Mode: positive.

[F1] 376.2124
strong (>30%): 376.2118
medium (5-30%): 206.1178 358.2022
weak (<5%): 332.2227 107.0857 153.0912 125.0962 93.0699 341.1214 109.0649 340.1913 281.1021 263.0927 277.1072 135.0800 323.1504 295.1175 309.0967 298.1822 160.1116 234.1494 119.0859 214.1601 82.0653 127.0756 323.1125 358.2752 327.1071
Ion C21H30NO5+, likely [M+H]+ of C21H29NO5; structure open. Estimated probability 0.75. Retention time: 301 s.
Annotated peaks: 82.0653 C5H8N+; 93.0699 C7H9+; 107.0857 C8H11+; 109.0649 C7H9O+; 119.0859 C9H11+; 125.0962 C8H13O+; 127.0756 C7H11O2+; 135.0800 C9H11O+; 153.0912 C9H13O2+; 160.1116 C11H14N+; 206.1178 C12H16NO2+ (loss of C9H14O3); 214.1601 C15H20N+ (loss of C6H10O5); 234.1494 C14H20NO2+ (loss of C7H10O3); 277.1072 C15H17O5+ (loss of C6H13N); 332.2227 C20H30NO3+ (loss of CO2); 340.1913 C21H26NO3+ (loss of 2 H2O); 358.2022 C21H28NO4+ (loss of H2O); 376.2118 C21H30NO5+ (precursor)

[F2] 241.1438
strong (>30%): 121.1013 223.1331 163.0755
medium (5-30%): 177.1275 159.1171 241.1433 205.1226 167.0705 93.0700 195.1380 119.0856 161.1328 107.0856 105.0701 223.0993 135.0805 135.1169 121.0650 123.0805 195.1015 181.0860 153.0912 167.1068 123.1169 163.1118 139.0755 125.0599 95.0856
Ion formula C13H21O4+; adduct and structure open. Estimated probability 1.00. Retention time: 309 s.
Annotated peaks: 93.0700 C7H9+ (loss of C6H12O4); 95.0856 C7H11+ (loss of C6H10O4); 105.0701 C8H9+ (loss of C5H12O4); 107.0856 C8H11+ (loss of C5H10O4); 119.0856 C9H11+ (loss of C4H10O4); 121.0650 C8H9O+ (loss of C5H12O3); 121.1013 C9H13+ (loss of C4H8O4); 123.1169 C9H15+ (loss of C4H6O4); 125.0599 C7H9O2+ (loss of C6H12O2); 135.0805 C9H11O+ (loss of C4H10O3); 135.1169 C10H15+ (loss of C3H6O4); 139.0755 C8H11O2+ (loss of C5H10O2); 153.0912 C9H13O2+ (loss of C4H8O2); 159.1171 C12H15+ (loss of CH6O4); 161.1328 C12H17+ (loss of CH4O4); 163.0755 C10H11O2+ (loss of C3H10O2); 163.1118 C11H15O+ (loss of C2H6O3); 167.0705 C9H11O3+ (loss of C4H10O); 167.1068 C10H15O2+ (loss of C3H6O2); 177.1275 C12H17O+ (loss of CH2O2 + H2O); 181.0860 C10H13O3+ (loss of C3H8O); 195.1015 C11H15O3+ (loss of C2H6O); 195.1380 C12H19O2+ (loss of CH2O2); 205.1226 C13H17O2+ (loss of 2 H2O); 223.1331 C13H19O3+ (loss of H2O); 241.1433 C13H21O4+ (precursor)

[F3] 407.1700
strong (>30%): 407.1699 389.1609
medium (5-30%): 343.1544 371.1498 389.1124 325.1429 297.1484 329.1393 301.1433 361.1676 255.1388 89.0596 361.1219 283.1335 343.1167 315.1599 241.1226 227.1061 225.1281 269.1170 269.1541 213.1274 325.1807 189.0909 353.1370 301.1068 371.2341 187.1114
Ion C21H27O8+, likely [M+H]+ of C21H26O8; structure open. Estimated probability 0.83. Retention time: 312 s.
Annotated peaks: 89.0596 C4H9O2+; 187.1114 C13H15O+; 189.0909 C12H13O2+; 213.1274 C15H17O+ (loss of C6H10O7); 225.1281 C16H17O+ (loss of C5H10O7); 227.1061 C15H15O2+ (loss of C6H12O6); 241.1226 C16H17O2+ (loss of C5H10O6); 255.1388 C17H19O2+ (loss of C4H8O6); 269.1170 C17H17O3+ (loss of C4H10O5); 269.1541 C18H21O2+ (loss of C3H6O6); 283.1335 C18H19O3+ (loss of C3H8O5); 297.1484 C19H21O3+ (loss of C2H6O5); 301.1068 C17H17O5+ (loss of C4H10O3); 301.1433 C18H21O4+ (loss of C3H6O4); 315.1599 C19H23O4+ (loss of C2H4O4); 325.1429 C20H21O4+ (loss of CH6O4); 329.1393 C19H21O5+ (loss of C2H6O3); 343.1544 C20H23O5+ (loss of CH2O2 + H2O); 371.1498 C21H23O6+ (loss of 2 H2O); 389.1609 C21H25O7+ (loss of H2O); 407.1699 C21H27O8+ (precursor)

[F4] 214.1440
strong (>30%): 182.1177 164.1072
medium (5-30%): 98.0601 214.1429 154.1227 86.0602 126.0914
Ion formula C11H20NO3+; adduct and structure open. Estimated probability 1.00. Retention time: 321 s.
Annotated peaks: 86.0602 C4H8NO+ (loss of C7H12O2); 98.0601 C5H8NO+ (loss of C6H12O2); 126.0914 C7H12NO+ (loss of C4H8O2); 154.1227 C9H16NO+ (loss of C2H4O2); 164.1072 C10H14NO+ (loss of CH6O2); 182.1177 C10H16NO2+ (loss of CH4O); 214.1429 C11H20NO3+ (precursor)

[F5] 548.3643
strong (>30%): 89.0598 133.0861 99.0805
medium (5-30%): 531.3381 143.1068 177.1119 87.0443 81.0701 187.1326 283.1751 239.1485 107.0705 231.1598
Ion C24H54NO12+, likely [M+NH4]+ of C24H50O12; structure open. Likely class: Organooxygen compounds. Estimated probability 0.99. Retention time: 316 s.
Annotated peaks: 81.0701 C6H9+; 87.0443 C4H7O2+; 89.0598 C4H9O2+; 99.0805 C6H11O+; 107.0705 C4H11O3+; 133.0861 C6H13O3+; 143.1068 C8H15O2+; 177.1119 C8H17O4+; 187.1326 C10H19O3+; 231.1598 C12H23O4+; 239.1485 C10H23O6+; 283.1751 C12H27O7+; 531.3381 C24H51O12+ (loss of NH3)

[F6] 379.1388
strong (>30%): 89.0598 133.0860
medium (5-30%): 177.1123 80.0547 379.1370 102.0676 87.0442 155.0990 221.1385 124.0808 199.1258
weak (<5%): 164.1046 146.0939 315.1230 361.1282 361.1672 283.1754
Ion formula C19H23O8+; adduct and structure open. Estimated probability 0.97. Retention time: 301 s.
Annotated peaks: 87.0442 C4H7O2+; 89.0598 C4H9O2+; 133.0860 C6H13O3+; 177.1123 C8H17O4+; 315.1230 C18H19O5+ (loss of CH2O2 + H2O); 361.1282 C19H21O7+ (loss of H2O); 379.1370 C19H23O8+ (precursor)

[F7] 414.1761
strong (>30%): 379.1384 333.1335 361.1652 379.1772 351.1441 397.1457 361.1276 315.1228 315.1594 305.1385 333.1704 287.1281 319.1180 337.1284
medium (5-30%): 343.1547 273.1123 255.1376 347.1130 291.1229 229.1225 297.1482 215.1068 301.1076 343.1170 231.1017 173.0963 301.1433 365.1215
Ion C19H28NO9+, likely [M+NH4]+ of C19H24O9; structure open. Estimated probability 0.97. Retention time: 307 s.
Annotated peaks: 173.0963 C12H13O+; 215.1068 C14H15O2+ (loss of C5H13NO7); 229.1225 C15H17O2+ (loss of C4H11NO7); 231.1017 C14H15O3+ (loss of C5H13NO6); 255.1376 C17H19O2+ (loss of C2H9NO7); 273.1123 C16H17O4+ (loss of C3H11NO5); 287.1281 C17H19O4+ (loss of C2H9NO5); 291.1229 C16H19O5+ (loss of C3H9NO4); 301.1076 C17H17O5+ (loss of C2H11NO4); 301.1433 C18H21O4+ (loss of CH7NO5); 305.1385 C17H21O5+ (loss of C2H7NO4); 315.1228 C18H19O5+ (loss of CH9NO4); 319.1180 C17H19O6+ (loss of C2H9NO3); 333.1335 C18H21O6+ (loss of CH7NO3); 337.1284 C17H21O7+ (loss of C2H7NO2); 343.1170 C19H19O6+ (loss of H9NO3); 347.1130 C18H19O7+ (loss of CH9NO2); 351.1441 C18H23O7+ (loss of CH5NO2); 361.1276 C19H21O7+ (loss of 2 H2O + NH3); 379.1384 C19H23O8+ (loss of H2O + NH3)

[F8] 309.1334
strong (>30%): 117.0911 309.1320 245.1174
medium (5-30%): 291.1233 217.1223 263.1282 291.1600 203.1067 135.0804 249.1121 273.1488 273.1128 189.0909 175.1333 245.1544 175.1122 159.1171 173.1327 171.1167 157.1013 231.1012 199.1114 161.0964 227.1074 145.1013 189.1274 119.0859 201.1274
Ion formula C16H21O6+; adduct and structure open. Estimated probability 1.00. Retention time: 323 s.
Annotated peaks: 117.0911 C6H13O2+ (loss of C10H8O4); 119.0859 C9H11+ (loss of C7H10O6); 135.0804 C9H11O+ (loss of C7H10O5); 145.1013 C11H13+ (loss of C5H8O6); 157.1013 C12H13+ (loss of C4H8O6); 159.1171 C12H15+ (loss of C4H6O6); 161.0964 C11H13O+ (loss of C5H8O5); 171.1167 C13H15+ (loss of C3H6O6); 173.1327 C13H17+ (loss of C3H4O6); 175.1122 C12H15O+ (loss of C4H6O5); 189.0909 C12H13O2+ (loss of C4H8O4); 189.1274 C13H17O+ (loss of C3H4O5); 199.1114 C14H15O+ (loss of C2H6O5); 201.1274 C14H17O+ (loss of C2H4O5); 203.1067 C13H15O2+ (loss of C3H6O4); 217.1223 C14H17O2+ (loss of C2H4O4); 227.1074 C15H15O2+ (loss of CH6O4); 231.1012 C14H15O3+ (loss of C2H6O3); 245.1174 C15H17O3+ (loss of CH2O2 + H2O); 249.1121 C14H17O4+ (loss of C2H4O2); 263.1282 C15H19O4+ (loss of CH2O2); 273.1128 C16H17O4+ (loss of 2 H2O); 291.1233 C16H19O5+ (loss of H2O); 309.1320 C16H21O6+ (precursor)

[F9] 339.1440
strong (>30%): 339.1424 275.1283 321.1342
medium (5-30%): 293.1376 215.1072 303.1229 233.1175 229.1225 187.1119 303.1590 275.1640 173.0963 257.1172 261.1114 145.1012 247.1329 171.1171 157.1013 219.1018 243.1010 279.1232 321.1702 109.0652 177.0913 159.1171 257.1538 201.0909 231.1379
Ion C17H23O7+, likely [M+H]+ of C17H22O7; structure open. Estimated probability 0.96. Retention time: 317 s.
Annotated peaks: 109.0652 C7H9O+; 145.1012 C11H13+ (loss of C6H10O7); 157.1013 C12H13+ (loss of C5H10O7); 159.1171 C12H15+ (loss of C5H8O7); 171.1171 C13H15+ (loss of C4H8O7); 173.0963 C12H13O+ (loss of C5H10O6); 177.0913 C11H13O2+ (loss of C6H10O5); 187.1119 C13H15O+ (loss of C4H8O6); 201.0909 C13H13O2+ (loss of C4H10O5); 215.1072 C14H15O2+ (loss of C3H8O5); 219.1018 C13H15O3+ (loss of C4H8O4); 229.1225 C15H17O2+ (loss of C2H6O5); 231.1379 C15H19O2+ (loss of C2H4O5); 233.1175 C14H17O3+ (loss of C3H6O4); 243.1010 C15H15O3+ (loss of C2H8O4); 247.1329 C15H19O3+ (loss of C2H4O4); 257.1172 C16H17O3+ (loss of CH6O4); 261.1114 C15H17O4+ (loss of C2H6O3); 275.1283 C16H19O4+ (loss of CH2O2 + H2O); 279.1232 C15H19O5+ (loss of C2H4O2); 303.1229 C17H19O5+ (loss of 2 H2O); 321.1342 C17H21O6+ (loss of H2O); 339.1424 C17H23O7+ (precursor)

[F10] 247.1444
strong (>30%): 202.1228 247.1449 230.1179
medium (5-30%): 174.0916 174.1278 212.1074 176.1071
Ion formula C14H19N2O2+; adduct and structure open. Estimated probability 1.00. Retention time: 302 s.
Annotated peaks: 174.0916 C11H12NO+ (loss of C3H7NO); 174.1278 C12H16N+ (loss of C2H3NO2); 176.1071 C11H14NO+ (loss of C3H5NO); 202.1228 C13H16NO+ (loss of CH3NO); 212.1074 C14H14NO+ (loss of H2O + NH3); 230.1179 C14H16NO2+ (loss of NH3); 247.1449 C14H19N2O2+ (precursor)

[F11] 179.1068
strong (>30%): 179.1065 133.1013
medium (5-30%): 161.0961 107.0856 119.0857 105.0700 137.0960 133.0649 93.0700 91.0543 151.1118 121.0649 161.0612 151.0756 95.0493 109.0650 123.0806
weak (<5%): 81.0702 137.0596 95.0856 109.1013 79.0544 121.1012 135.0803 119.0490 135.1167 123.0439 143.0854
Ion formula C11H15O2+; adduct and structure open. Estimated probability 1.00. Retention time: 299 s.
Annotated peaks: 79.0544 C6H7+ (loss of C5H8O2); 81.0702 C6H9+ (loss of C5H6O2); 91.0543 C7H7+ (loss of C4H8O2); 93.0700 C7H9+ (loss of C4H6O2); 95.0493 C6H7O+ (loss of C5H8O); 95.0856 C7H11+ (loss of C4H4O2); 105.0700 C8H9+ (loss of C3H6O2); 107.0856 C8H11+ (loss of C3H4O2); 109.0650 C7H9O+ (loss of C4H6O); 109.1013 C8H13+ (loss of C3H2O2); 119.0490 C8H7O+ (loss of C3H8O); 119.0857 C9H11+ (loss of C2H4O2); 121.0649 C8H9O+ (loss of C3H6O); 121.1012 C9H13+ (loss of C2H2O2); 123.0439 C7H7O2+ (loss of C4H8); 133.0649 C9H9O+ (loss of C2H6O); 133.1013 C10H13+ (loss of CH2O2); 135.0803 C9H11O+ (loss of C2H4O); 135.1167 C10H15+ (loss of CO2); 137.0596 C8H9O2+ (loss of C3H6); 137.0960 C9H13O+ (loss of C2H2O); 143.0854 C11H11+ (loss of 2 H2O); 151.0756 C9H11O2+ (loss of C2H4); 151.1118 C10H15O+ (loss of CO); 161.0961 C11H13O+ (loss of H2O); 179.1065 C11H15O2+ (precursor)

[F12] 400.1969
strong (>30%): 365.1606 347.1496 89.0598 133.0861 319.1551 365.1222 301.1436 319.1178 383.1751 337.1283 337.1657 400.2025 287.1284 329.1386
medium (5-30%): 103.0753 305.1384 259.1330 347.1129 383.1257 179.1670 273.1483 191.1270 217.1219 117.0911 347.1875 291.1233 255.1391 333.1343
Ion formula C19H30NO8+; adduct and structure open. Estimated probability 1.00. Retention time: 315 s.
Annotated peaks: 89.0598 C4H9O2+; 103.0753 C5H11O2+; 117.0911 C6H13O2+; 133.0861 C6H13O3+; 191.1270 C9H19O4+; 217.1219 C14H17O2+ (loss of C5H13NO6); 255.1391 C17H19O2+ (loss of C2H11NO6); 259.1330 C16H19O3+ (loss of C3H11NO5); 273.1483 C17H21O3+ (loss of C2H9NO5); 287.1284 C17H19O4+ (loss of C2H11NO4); 291.1233 C16H19O5+ (loss of C3H11NO3); 301.1436 C18H21O4+ (loss of CH9NO4); 305.1384 C17H21O5+ (loss of C2H9NO3); 319.1178 C17H19O6+ (loss of C2H11NO2); 319.1551 C18H23O5+ (loss of CH7NO3); 329.1386 C19H21O5+ (loss of H9NO3); 333.1343 C18H21O6+ (loss of CH9NO2); 337.1283 C17H21O7+ (loss of C2H9NO); 337.1657 C18H25O6+ (loss of CH5NO2); 347.1496 C19H23O6+ (loss of 2 H2O + NH3); 365.1606 C19H25O7+ (loss of H2O + NH3)

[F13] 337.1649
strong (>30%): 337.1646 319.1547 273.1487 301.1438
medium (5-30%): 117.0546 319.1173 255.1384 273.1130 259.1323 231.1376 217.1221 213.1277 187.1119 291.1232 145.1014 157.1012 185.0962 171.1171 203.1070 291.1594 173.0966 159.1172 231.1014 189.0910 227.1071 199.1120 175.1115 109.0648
Ion formula C18H25O6+; adduct and structure open. Estimated probability 1.00. Retention time: 322 s.
Annotated peaks: 109.0648 C7H9O+; 117.0546 C5H9O3+; 145.1014 C11H13+ (loss of C7H12O6); 157.1012 C12H13+ (loss of C6H12O6); 159.1172 C12H15+ (loss of C6H10O6); 171.1171 C13H15+ (loss of C5H10O6); 173.0966 C12H13O+ (loss of C6H12O5); 175.1115 C12H15O+ (loss of C6H10O5); 185.0962 C13H13O+ (loss of C5H12O5); 187.1119 C13H15O+ (loss of C5H10O5); 189.0910 C12H13O2+ (loss of C6H12O4); 199.1120 C14H15O+ (loss of C4H10O5); 203.1070 C13H15O2+ (loss of C5H10O4); 213.1277 C15H17O+ (loss of C3H8O5); 217.1221 C14H17O2+ (loss of C4H8O4); 227.1071 C15H15O2+ (loss of C3H10O4); 231.1014 C14H15O3+ (loss of C4H10O3); 231.1376 C15H19O2+ (loss of C3H6O4); 255.1384 C17H19O2+ (loss of CH6O4); 259.1323 C16H19O3+ (loss of C2H6O3); 273.1130 C16H17O4+ (loss of C2H8O2); 273.1487 C17H21O3+ (loss of CH2O2 + H2O); 291.1232 C16H19O5+ (loss of C2H6O); 291.1594 C17H23O4+ (loss of CH2O2); 301.1438 C18H21O4+ (loss of 2 H2O); 319.1547 C18H23O5+ (loss of H2O); 337.1646 C18H25O6+ (precursor)

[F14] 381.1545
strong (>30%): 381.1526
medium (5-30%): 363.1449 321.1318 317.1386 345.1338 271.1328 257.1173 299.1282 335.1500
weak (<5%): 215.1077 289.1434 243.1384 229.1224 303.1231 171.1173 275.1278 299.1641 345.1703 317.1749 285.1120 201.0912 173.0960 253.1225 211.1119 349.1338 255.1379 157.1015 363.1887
Ion C19H25O8+, likely [M+H]+ of C19H24O8; structure open. Estimated probability 0.92. Retention time: 313 s.
Annotated peaks: 157.1015 C12H13+; 171.1173 C13H15+; 173.0960 C12H13O+; 201.0912 C13H13O2+ (loss of C6H12O6); 211.1119 C15H15O+ (loss of C4H10O7); 215.1077 C14H15O2+ (loss of C5H10O6); 229.1224 C15H17O2+ (loss of C4H8O6); 243.1384 C16H19O2+ (loss of C3H6O6); 253.1225 C17H17O2+ (loss of C2H8O6); 255.1379 C17H19O2+ (loss of C2H6O6); 257.1173 C16H17O3+ (loss of C3H8O5); 271.1328 C17H19O3+ (loss of C2H6O5); 275.1278 C16H19O4+ (loss of C3H6O4); 285.1120 C17H17O4+ (loss of C2H8O4); 289.1434 C17H21O4+ (loss of C2H4O4); 299.1282 C18H19O4+ (loss of CH6O4); 303.1231 C17H19O5+ (loss of C2H6O3); 317.1386 C18H21O5+ (loss of CH2O2 + H2O); 335.1500 C18H23O6+ (loss of CH2O2); 345.1338 C19H21O6+ (loss of 2 H2O); 363.1449 C19H23O7+ (loss of H2O); 381.1526 C19H25O8+ (precursor)
Candidates for C19H24O8 [M+H]+, with the chance of each: Cedronolactone E, CC1C(O)C2=C3C(C)(CC4OC(=O)C(O)C1C34CO)C1OC(=O)CC1(C)O2 (6%); CC(C)c1oc(=O)cc2c1C(O)C1OC(=O)C3(C)C(O)C(O)C(O)C2(C)C13 (in silico) (5%); something else (89%)

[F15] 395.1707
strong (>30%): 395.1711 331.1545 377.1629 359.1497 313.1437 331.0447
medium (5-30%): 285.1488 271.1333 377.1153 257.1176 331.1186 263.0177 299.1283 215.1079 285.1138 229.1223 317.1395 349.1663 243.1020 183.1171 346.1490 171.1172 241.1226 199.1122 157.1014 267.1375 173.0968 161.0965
Ion C20H27O8+, likely [M+H]+ of C20H26O8; structure open. Likely class: Prenol lipids. Estimated probability 0.93. Retention time: 298 s.
Annotated peaks: 157.1014 C12H13+; 161.0965 C11H13O+; 171.1172 C13H15+; 173.0968 C12H13O+; 183.1171 C14H15+; 199.1122 C14H15O+ (loss of C6H12O7); 229.1223 C15H17O2+ (loss of C5H10O6); 241.1226 C16H17O2+ (loss of C4H10O6); 243.1020 C15H15O3+ (loss of C5H12O5); 257.1176 C16H17O3+ (loss of C4H10O5); 267.1375 C18H19O2+ (loss of C2H8O6); 271.1333 C17H19O3+ (loss of C3H8O5); 285.1488 C18H21O3+ (loss of C2H6O5); 299.1283 C18H19O4+ (loss of C2H8O4); 313.1437 C19H21O4+ (loss of CH6O4); 317.1395 C18H21O5+ (loss of C2H6O3); 331.1186 C18H19O6+ (loss of C2H8O2); 331.1545 C19H23O5+ (loss of CH2O2 + H2O); 359.1497 C20H23O6+ (loss of 2 H2O); 395.1711 C20H27O8+ (precursor)

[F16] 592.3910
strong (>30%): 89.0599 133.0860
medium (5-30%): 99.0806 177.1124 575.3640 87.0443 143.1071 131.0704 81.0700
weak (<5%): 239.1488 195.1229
Ion C26H58NO13+, likely [M+NH4]+ of C26H54O13; structure open. Likely class: Organooxygen compounds. Estimated probability 0.99. Retention time: 323 s.
Annotated peaks: 81.0700 C6H9+; 87.0443 C4H7O2+; 89.0599 C4H9O2+; 99.0806 C6H11O+; 131.0704 C6H11O3+; 133.0860 C6H13O3+; 143.1071 C8H15O2+; 177.1124 C8H17O4+; 195.1229 C8H19O5+; 239.1488 C10H23O6+; 575.3640 C26H55O13+ (loss of NH3)

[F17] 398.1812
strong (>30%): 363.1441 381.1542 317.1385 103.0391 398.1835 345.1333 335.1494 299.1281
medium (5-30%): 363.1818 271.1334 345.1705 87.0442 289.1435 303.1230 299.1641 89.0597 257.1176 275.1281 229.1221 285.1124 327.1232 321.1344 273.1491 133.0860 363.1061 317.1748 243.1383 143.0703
Ion C19H28NO8+, likely [M+NH4]+ of C19H24O8; structure open. Estimated probability 0.95. Retention time: 312 s.
Annotated peaks: 87.0442 C4H7O2+; 89.0597 C4H9O2+; 103.0391 C4H7O3+; 133.0860 C6H13O3+; 143.0703 C7H11O3+; 229.1221 C15H17O2+ (loss of C4H11NO6); 243.1383 C16H19O2+ (loss of C3H9NO6); 257.1176 C16H17O3+ (loss of C3H11NO5); 271.1334 C17H19O3+ (loss of C2H9NO5); 273.1491 C17H21O3+ (loss of C2H7NO5); 275.1281 C16H19O4+ (loss of C3H9NO4); 285.1124 C17H17O4+ (loss of C2H11NO4); 289.1435 C17H21O4+ (loss of C2H7NO4); 299.1281 C18H19O4+ (loss of CH9NO4); 303.1230 C17H19O5+ (loss of C2H9NO3); 317.1385 C18H21O5+ (loss of CH7NO3); 321.1344 C17H21O6+ (loss of C2H7NO2); 327.1232 C19H19O5+ (loss of H9NO3); 335.1494 C18H23O6+ (loss of CH5NO2); 345.1333 C19H21O6+ (loss of 2 H2O + NH3); 363.1441 C19H23O7+ (loss of H2O + NH3); 381.1542 C19H25O8+ (loss of NH3); 398.1835 C19H28NO8+ (precursor)

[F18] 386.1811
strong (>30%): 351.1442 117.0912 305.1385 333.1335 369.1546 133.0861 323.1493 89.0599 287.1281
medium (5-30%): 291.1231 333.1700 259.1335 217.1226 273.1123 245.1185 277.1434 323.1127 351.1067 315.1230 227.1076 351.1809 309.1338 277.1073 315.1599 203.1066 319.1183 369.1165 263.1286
Ion C18H28NO8+, likely [M+NH4]+ of C18H24O8; structure open. Estimated probability 0.96. Retention time: 301 s.
Annotated peaks: 89.0599 C4H9O2+; 117.0912 C6H13O2+; 133.0861 C6H13O3+; 203.1066 C13H15O2+ (loss of C5H13NO6); 217.1226 C14H17O2+ (loss of C4H11NO6); 227.1076 C15H15O2+ (loss of C3H13NO6); 259.1335 C16H19O3+ (loss of C2H9NO5); 263.1286 C15H19O4+ (loss of C3H9NO4); 273.1123 C16H17O4+ (loss of C2H11NO4); 277.1073 C15H17O5+ (loss of C3H11NO3); 277.1434 C16H21O4+ (loss of C2H7NO4); 287.1281 C17H19O4+ (loss of CH9NO4); 291.1231 C16H19O5+ (loss of C2H9NO3); 305.1385 C17H21O5+ (loss of CH7NO3); 309.1338 C16H21O6+ (loss of C2H7NO2); 315.1230 C18H19O5+ (loss of H9NO3); 319.1183 C17H19O6+ (loss of CH9NO2); 323.1127 C16H19O7+ (loss of C2H9NO); 323.1493 C17H23O6+ (loss of CH5NO2); 333.1335 C18H21O6+ (loss of 2 H2O + NH3); 351.1442 C18H23O7+ (loss of H2O + NH3); 369.1546 C18H25O8+ (loss of NH3)

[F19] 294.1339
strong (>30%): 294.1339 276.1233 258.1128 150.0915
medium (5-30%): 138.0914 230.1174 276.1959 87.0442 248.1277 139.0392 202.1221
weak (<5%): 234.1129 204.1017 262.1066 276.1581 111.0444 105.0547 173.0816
Ion C15H20NO5+, likely [M+H]+ of C15H19NO5; structure open. Estimated probability 0.82. Retention time: 300 s.
Annotated peaks: 87.0442 C4H7O2+; 105.0547 C4H9O3+ (loss of C11H11NO2); 111.0444 C6H7O2+ (loss of C9H13NO3); 138.0914 C8H12NO+ (loss of C7H8O4); 139.0392 C7H7O3+ (loss of C8H13NO2); 150.0915 C9H12NO+ (loss of C6H8O4); 173.0816 C8H13O4+ (loss of C7H7NO); 202.1221 C13H16NO+ (loss of C2H4O4); 204.1017 C12H14NO2+ (loss of C3H6O3); 230.1174 C14H16NO2+ (loss of CH2O2 + H2O); 234.1129 C13H16NO3+ (loss of C2H4O2); 248.1277 C14H18NO3+ (loss of CH2O2); 258.1128 C15H16NO3+ (loss of 2 H2O); 276.1233 C15H18NO4+ (loss of H2O); 294.1339 C15H20NO5+ (precursor)

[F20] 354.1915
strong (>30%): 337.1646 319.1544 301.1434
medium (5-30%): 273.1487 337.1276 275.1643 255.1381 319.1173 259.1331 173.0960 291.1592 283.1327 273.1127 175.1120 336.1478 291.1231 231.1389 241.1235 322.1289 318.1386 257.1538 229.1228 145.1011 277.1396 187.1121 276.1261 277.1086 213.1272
Ion formula C18H28NO6+; adduct and structure open. Estimated probability 1.00. Retention time: 322 s.
Annotated peaks: 145.1011 C11H13+; 173.0960 C12H13O+ (loss of C6H15NO5); 175.1120 C12H15O+ (loss of C6H13NO5); 187.1121 C13H15O+ (loss of C5H13NO5); 213.1272 C15H17O+ (loss of C3H11NO5); 229.1228 C15H17O2+ (loss of C3H11NO4); 231.1389 C15H19O2+ (loss of C3H9NO4); 241.1235 C16H17O2+ (loss of C2H11NO4); 255.1381 C17H19O2+ (loss of CH9NO4); 257.1538 C17H21O2+ (loss of CH7NO4); 259.1331 C16H19O3+ (loss of C2H9NO3); 273.1127 C16H17O4+ (loss of C2H11NO2); 273.1487 C17H21O3+ (loss of CH7NO3); 275.1643 C17H23O3+ (loss of CH5NO3); 283.1327 C18H19O3+ (loss of H9NO3); 291.1231 C16H19O5+ (loss of C2H9NO); 291.1592 C17H23O4+ (loss of CH5NO2); 301.1434 C18H21O4+ (loss of 2 H2O + NH3); 319.1544 C18H23O5+ (loss of H2O + NH3); 337.1646 C18H25O6+ (loss of NH3)

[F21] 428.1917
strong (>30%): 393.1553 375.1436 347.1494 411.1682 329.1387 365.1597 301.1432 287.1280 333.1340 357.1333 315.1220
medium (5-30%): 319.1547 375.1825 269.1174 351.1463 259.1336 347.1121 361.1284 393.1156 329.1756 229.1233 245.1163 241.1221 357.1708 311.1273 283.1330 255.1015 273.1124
Ion C20H30NO9+, likely [M+NH4]+ of C20H26O9; structure open. Estimated probability 0.97. Retention time: 312 s.
Annotated peaks: 229.1233 C15H17O2+ (loss of C5H13NO7); 259.1336 C16H19O3+ (loss of C4H11NO6); 269.1174 C17H17O3+ (loss of C3H13NO6); 283.1330 C18H19O3+ (loss of C2H11NO6); 287.1280 C17H19O4+ (loss of C3H11NO5); 301.1432 C18H21O4+ (loss of C2H9NO5); 311.1273 C19H19O4+ (loss of CH11NO5); 315.1220 C18H19O5+ (loss of C2H11NO4); 319.1547 C18H23O5+ (loss of C2H7NO4); 329.1387 C19H21O5+ (loss of CH9NO4); 333.1340 C18H21O6+ (loss of C2H9NO3); 347.1121 C18H19O7+ (loss of C2H11NO2); 347.1494 C19H23O6+ (loss of CH7NO3); 357.1333 C20H21O6+ (loss of H9NO3); 361.1284 C19H21O7+ (loss of CH9NO2); 365.1597 C19H25O7+ (loss of CH5NO2); 375.1436 C20H23O7+ (loss of 2 H2O + NH3); 393.1553 C20H25O8+ (loss of H2O + NH3)

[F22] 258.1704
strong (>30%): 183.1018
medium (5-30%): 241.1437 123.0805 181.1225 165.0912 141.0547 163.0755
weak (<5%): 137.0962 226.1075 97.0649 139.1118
Ion formula C13H24NO4+; adduct and structure open. Estimated probability 1.00. Retention time: 301 s.
Annotated peaks: 97.0649 C6H9O+ (loss of C7H15NO3); 137.0962 C9H13O+ (loss of C4H11NO3); 139.1118 C9H15O+ (loss of C4H9NO3); 141.0547 C7H9O3+ (loss of C6H15NO); 163.0755 C10H11O2+ (loss of C3H13NO2); 165.0912 C10H13O2+ (loss of C3H11NO2); 181.1225 C11H17O2+ (loss of C2H7NO2); 183.1018 C10H15O3+ (loss of C3H9NO); 241.1437 C13H21O4+ (loss of NH3)

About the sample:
Source given for the study: environmental samples
Acquired on: Q Exactive
Study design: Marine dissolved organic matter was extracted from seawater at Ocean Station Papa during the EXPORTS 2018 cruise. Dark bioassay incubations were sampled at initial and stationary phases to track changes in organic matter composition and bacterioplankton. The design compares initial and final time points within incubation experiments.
Run details: material: seawater dissolved organic matter extract; setting: dark incubation experiment; extract: PPL solid-phase extraction, methanol eluate
Study: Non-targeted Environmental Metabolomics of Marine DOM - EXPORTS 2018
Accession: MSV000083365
